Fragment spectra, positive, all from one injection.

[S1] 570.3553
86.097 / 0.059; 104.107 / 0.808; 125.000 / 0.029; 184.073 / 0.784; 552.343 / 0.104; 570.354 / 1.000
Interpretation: Lipid: LPC 22:5 (C30H52NO7P, [M+H]+).
Fragment ions: 86.097 = C5H12N+ | 104.107 = C5H14NO+ | 184.073 = C5H15NO4P+ | 552.343 = C30H51NO6P+ (H2O lost) | 570.354 = precursor

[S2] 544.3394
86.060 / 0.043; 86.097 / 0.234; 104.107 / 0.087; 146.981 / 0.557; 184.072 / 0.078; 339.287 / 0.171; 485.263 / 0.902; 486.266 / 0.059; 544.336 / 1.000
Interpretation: Ion C26H52NNaO7P+, likely [M+Na]+ of C26H52NO7P; structure open. Likely class: Glycerophospholipids.
Fragment ions: 86.060 = C4H8NO+ | 86.097 = C5H12N+ | 104.107 = C5H14NO+ | 146.981 = C2H5NaO4P+ | 485.263 = C23H43NaO7P+ (C3H9N lost) | 544.336 = precursor

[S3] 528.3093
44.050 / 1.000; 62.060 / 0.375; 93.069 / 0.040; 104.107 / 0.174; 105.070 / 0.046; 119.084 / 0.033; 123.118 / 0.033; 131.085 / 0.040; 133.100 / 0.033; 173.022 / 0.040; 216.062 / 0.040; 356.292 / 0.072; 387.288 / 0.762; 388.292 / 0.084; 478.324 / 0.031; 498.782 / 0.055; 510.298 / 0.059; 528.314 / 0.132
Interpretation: LPE 22:5, C27H46NO7P, [M+H]+; lysophosphatidylethanolamine by its class-specific fragments.
Fragment ions: 44.050 = C2H6N+ | 62.060 = C2H8NO+ | 93.069 = C7H9+ | 105.070 = C8H9+ | 131.085 = C10H11+ | 356.292 = C24H38NO+ | 387.288 = C25H39O3+ | 510.298 = C27H45NO6P+ (H2O lost)

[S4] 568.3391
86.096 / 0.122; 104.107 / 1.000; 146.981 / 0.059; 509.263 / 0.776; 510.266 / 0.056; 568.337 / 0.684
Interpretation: Ion C28H52NNaO7P+, likely [M+Na]+ of C28H52NO7P; structure open. Likely class: Glycerophospholipids.
Fragment ions: 86.096 = C5H12N+ | 104.107 = C5H14NO+ | 146.981 = C2H5NaO4P+ | 509.263 = C25H43NaO7P+ (C3H9N lost) | 568.337 = precursor

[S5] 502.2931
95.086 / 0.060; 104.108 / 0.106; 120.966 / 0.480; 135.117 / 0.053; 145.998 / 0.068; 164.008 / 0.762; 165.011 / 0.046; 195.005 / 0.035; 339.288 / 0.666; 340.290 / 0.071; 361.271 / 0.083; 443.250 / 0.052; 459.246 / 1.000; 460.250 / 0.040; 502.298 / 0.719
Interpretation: C23H46NO7P, [M+Na]+: LPE 18:1 or an isomer (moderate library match). (lysophosphatidylethanolamine). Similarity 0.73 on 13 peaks.
Fragment ions: 95.086 = C7H11+ | 135.117 = C10H15+ | 145.998 = C2H6NNaO3P+ | 164.008 = C2H8NNaO4P+ | 339.288 = C21H39O3+ | 361.271 = C21H38NaO3+ | 459.246 = C21H41NaO7P+ (C2H5N lost)

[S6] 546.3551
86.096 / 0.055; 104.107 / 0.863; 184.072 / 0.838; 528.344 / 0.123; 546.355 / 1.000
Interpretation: LPC 20:3, C28H52NO7P, [M+H]+; lysophosphatidylcholine by its class-specific fragments.
Fragment ions: 86.096 = C5H12N+ | 104.107 = C5H14NO+ | 184.072 = C5H15NO4P+ | 528.344 = C28H51NO6P+ (H2O lost) | 546.355 = precursor

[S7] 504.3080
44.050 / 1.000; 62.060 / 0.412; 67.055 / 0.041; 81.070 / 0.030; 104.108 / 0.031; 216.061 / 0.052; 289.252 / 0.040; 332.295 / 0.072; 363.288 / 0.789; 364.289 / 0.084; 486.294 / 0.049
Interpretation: Fragments are those of a lysophosphatidylethanolamine. Mass fits LPE 20:3, C25H46NO7P, as [M+H]+.
Fragment ions: 44.050 = C2H6N+ | 62.060 = C2H8NO+ | 332.295 = C22H38NO+ | 363.288 = C23H39O3+

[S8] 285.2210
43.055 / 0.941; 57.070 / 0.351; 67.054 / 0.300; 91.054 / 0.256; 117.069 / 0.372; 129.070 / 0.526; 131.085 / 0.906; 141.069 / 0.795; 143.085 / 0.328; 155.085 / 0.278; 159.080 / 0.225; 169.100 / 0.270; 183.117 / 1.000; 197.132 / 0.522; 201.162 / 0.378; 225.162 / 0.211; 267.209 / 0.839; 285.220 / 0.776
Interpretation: Ion formula C20H29O+; adduct and structure open.
Fragment ions: 43.055 = C3H7+ | 57.070 = C4H9+ | 67.054 = C5H7+ | 91.054 = C7H7+ | 117.069 = C9H9+ | 129.070 = C10H9+ | 131.085 = C10H11+ | 141.069 = C11H9+ | 143.085 = C11H11+ | 155.085 = C12H11+ | 159.080 = C11H11O+ | 183.117 = C14H15+ | 197.132 = C15H17+ (C5H12O lost) | 201.162 = C15H21+ (C5H8O lost) | 267.209 = C20H27+ (H2O lost) | 285.220 = precursor

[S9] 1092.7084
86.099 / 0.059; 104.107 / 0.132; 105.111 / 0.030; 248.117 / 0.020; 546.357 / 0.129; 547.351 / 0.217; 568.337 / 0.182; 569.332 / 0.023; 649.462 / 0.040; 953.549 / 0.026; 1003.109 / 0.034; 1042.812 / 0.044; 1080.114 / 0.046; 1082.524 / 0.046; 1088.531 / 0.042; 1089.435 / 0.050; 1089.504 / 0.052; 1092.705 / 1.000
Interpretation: Unassigned.

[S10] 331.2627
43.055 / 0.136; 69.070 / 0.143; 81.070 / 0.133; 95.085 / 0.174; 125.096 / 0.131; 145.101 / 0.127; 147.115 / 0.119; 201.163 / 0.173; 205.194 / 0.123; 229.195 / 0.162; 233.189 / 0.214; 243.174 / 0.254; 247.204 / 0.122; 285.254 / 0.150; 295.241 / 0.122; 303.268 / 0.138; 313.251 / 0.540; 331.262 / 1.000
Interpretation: Ion formula C22H35O2+; adduct and structure open.
Fragment ions: 43.055 = C3H7+ | 69.070 = C5H9+ | 81.070 = C6H9+ | 95.085 = C7H11+ | 125.096 = C8H13O+ | 145.101 = C11H13+ | 201.163 = C15H21+ | 229.195 = C17H25+ | 233.189 = C16H25O+ (C6H10O lost) | 243.174 = C17H23O+ (C5H12O lost) | 247.204 = C17H27O+ (C5H8O lost) | 295.241 = C22H31+ (2 H2O lost) | 303.268 = C21H35O+ (CO lost) | 313.251 = C22H33O+ (H2O lost) | 331.262 = precursor

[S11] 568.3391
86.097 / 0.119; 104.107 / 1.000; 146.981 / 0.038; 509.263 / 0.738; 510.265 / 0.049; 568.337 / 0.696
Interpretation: Ion C28H52NNaO7P+, likely [M+Na]+ of C28H52NO7P; structure open. Likely class: Glycerophospholipids.
Fragment ions: 86.097 = C5H12N+ | 104.107 = C5H14NO+ | 509.263 = C25H43NaO7P+ (C3H9N lost) | 568.337 = precursor

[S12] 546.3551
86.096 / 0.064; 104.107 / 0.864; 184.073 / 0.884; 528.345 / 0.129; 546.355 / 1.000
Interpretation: lysophosphatidylcholine; LPC 20:3; C28H52NO7P; [M+H]+.
Fragment ions: 86.096 = C5H12N+ | 104.107 = C5H14NO+ | 184.073 = C5H15NO4P+ | 528.345 = C28H51NO6P+ (H2O lost) | 546.355 = precursor

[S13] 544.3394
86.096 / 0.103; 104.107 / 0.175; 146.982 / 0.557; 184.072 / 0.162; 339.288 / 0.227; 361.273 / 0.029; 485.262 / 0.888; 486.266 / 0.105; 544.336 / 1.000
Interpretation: Ion C26H52NNaO7P+, likely [M+Na]+ of C26H52NO7P; structure open. Likely class: Glycerophospholipids.
Fragment ions: 86.096 = C5H12N+ | 104.107 = C5H14NO+ | 146.982 = C2H5NaO4P+ | 339.288 = C21H39O3+ | 485.262 = C23H43NaO7P+ (C3H9N lost) | 544.336 = precursor

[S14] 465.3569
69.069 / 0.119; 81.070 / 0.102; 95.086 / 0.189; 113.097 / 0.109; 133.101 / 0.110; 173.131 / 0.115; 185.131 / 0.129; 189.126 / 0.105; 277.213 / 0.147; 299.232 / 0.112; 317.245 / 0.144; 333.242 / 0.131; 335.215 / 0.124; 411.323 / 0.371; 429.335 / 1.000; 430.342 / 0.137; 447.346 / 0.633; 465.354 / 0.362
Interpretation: Ion formula C28H49O5+; adduct and structure open.
Ranked candidates for C28H48O5 [M+H]+: 7-oxotyphasterol, CC(C)C(C)C(O)C(O)C(C)C1CCC2C3COC(=O)C4CC(O)CCC4(C)C3CCC12C, p=0.08 | CC(C)C(C)C(O)C(O)C(C)C1CCC2C3CC(=O)OC4CC(O)CCC4(C)C3CCC12C, p=0.05 | none of these, p=0.87
Fragment ions: 69.069 = C5H9+ | 81.070 = C6H9+ | 113.097 = C7H13O+ | 133.101 = C10H13+ | 189.126 = C13H17O+ | 333.242 = C21H33O3+ | 411.323 = C28H43O2+ (3 H2O lost) | 429.335 = C28H45O3+ (2 H2O lost) | 430.342 = C28H46O3+• | 447.346 = C28H47O4+ (H2O lost) | 465.354 = precursor

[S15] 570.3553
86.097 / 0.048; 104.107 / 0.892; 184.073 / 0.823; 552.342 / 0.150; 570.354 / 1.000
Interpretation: lysophosphatidylcholine; LPC 22:5; C30H52NO7P; [M+H]+.
Fragment ions: 86.097 = C5H12N+ | 104.107 = C5H14NO+ | 184.073 = C5H15NO4P+ | 552.342 = C30H51NO6P+ (H2O lost) | 570.354 = precursor

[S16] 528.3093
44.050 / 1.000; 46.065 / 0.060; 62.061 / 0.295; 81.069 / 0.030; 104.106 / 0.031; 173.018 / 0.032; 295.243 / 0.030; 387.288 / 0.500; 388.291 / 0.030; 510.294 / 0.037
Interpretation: LPE 22:5, C27H46NO7P, [M+H]+; lysophosphatidylethanolamine by its class-specific fragments.
Fragment ions: 44.050 = C2H6N+ | 46.065 = C2H8N+ | 62.061 = C2H8NO+ | 387.288 = C25H39O3+

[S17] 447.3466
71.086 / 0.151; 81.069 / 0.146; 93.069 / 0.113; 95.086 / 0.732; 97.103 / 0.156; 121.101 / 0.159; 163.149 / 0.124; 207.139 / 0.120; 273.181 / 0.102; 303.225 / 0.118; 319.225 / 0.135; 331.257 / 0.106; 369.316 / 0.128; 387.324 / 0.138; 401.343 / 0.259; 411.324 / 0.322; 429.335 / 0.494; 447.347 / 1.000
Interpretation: Ion formula C28H47O4+; adduct and structure open.
Ranked candidates for C28H46O4 [M+H]+: ergosta-7,22-diene-3beta,5alpha,6beta,9alpha-tetrol, CC(C)C(C)C=CC(C)C1CCC2C3=CC(O)C4(O)CC(O)CCC4(C)C3(O)CCC21C, p=0.08 | 3-Dehydroteasterone, CC(C)C(C)C(O)C(O)C(C)C1CCC2C3CC(=O)C4CC(=O)CCC4(C)C3CCC12C, p=0.05 | CC(C)C(C)C=CC(C)C1CCC2C3C(=O)C(O)C4(O)CC(O)CCC4(C)C3CCC12C, p=0.03 | none of these, p=0.84
Fragment ions: 71.086 = C5H11+ | 81.069 = C6H9+ | 95.086 = C7H11+ | 121.101 = C9H13+ | 319.225 = C20H31O3+ | 387.324 = C26H43O2+ (C2H4O2 lost) | 411.324 = C28H43O2+ (2 H2O lost) | 429.335 = C28H45O3+ (H2O lost) | 447.347 = precursor

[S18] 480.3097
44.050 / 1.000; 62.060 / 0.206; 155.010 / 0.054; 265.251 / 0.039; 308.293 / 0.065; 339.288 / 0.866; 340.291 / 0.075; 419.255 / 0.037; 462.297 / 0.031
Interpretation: LPE 18:1, C23H46NO7P, [M+H]+; lysophosphatidylethanolamine by its class-specific fragments.
Fragment ions: 44.050 = C2H6N+ | 62.060 = C2H8NO+ | 155.010 = C3H8O5P+ | 308.293 = C20H38NO+ | 339.288 = C21H39O3+

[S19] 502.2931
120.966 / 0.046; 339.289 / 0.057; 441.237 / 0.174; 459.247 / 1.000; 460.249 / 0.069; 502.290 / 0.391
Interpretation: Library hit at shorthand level: LPE 18:1 | C23H46NO7P | [M+Na]+. (lysophosphatidylethanolamine).
Fragment ions: 339.289 = C21H39O3+ | 441.237 = C21H39NaO6P+ (C2H7NO lost) | 459.247 = C21H41NaO7P+ (C2H5N lost) | 502.290 = precursor

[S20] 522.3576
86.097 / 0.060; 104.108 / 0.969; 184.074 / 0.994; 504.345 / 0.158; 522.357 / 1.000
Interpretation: Lipid: LPC 18:1 (C26H52NO7P, [M+H]+).
Fragment ions: 86.097 = C5H12N+ | 104.108 = C5H14NO+ | 184.074 = C5H15NO4P+ | 504.345 = C26H51NO6P+ (H2O lost) | 522.357 = precursor

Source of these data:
Organism: Homo sapiens
Acquired on: 6545 Q-TOF LC/MS
Data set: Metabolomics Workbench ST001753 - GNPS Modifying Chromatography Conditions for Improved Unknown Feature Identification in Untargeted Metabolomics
